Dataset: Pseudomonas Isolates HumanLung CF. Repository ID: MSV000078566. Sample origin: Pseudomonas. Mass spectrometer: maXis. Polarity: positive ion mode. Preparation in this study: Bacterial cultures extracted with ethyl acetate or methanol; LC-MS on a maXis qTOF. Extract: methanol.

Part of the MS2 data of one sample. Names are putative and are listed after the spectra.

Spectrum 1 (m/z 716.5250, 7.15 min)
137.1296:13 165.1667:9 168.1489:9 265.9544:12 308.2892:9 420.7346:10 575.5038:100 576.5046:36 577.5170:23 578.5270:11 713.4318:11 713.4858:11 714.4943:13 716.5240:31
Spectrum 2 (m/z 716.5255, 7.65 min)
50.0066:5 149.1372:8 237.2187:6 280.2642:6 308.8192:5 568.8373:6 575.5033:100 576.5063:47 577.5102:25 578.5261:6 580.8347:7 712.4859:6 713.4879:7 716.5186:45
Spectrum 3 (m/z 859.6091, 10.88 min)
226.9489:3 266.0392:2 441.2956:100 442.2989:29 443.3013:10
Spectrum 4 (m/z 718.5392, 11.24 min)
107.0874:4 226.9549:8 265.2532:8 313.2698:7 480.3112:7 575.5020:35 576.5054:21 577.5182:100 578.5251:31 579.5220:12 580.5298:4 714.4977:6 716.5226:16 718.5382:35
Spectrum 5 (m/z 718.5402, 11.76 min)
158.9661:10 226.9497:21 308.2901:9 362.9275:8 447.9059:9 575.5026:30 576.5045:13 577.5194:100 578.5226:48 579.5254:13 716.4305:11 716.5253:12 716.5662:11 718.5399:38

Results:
1 (716.5250): Composition C39H75NO8P+; not identified further. Class: Glycerophospholipids.
2 (716.5255): Composition C39H75NO8P+; not identified further. Class: Glycerophospholipids.
3 (859.6091): Composition C52H84NaO8+; not identified further. Class: Benzene and substituted derivatives.
4 (718.5392): C39H77NO8P+; most likely C39H76NO8P as [M+H]+. No structure assigned. Class: Glycerophospholipids.
5 (718.5402): Composition C39H77NO8P+; not identified further. Class: Glycerophospholipids.
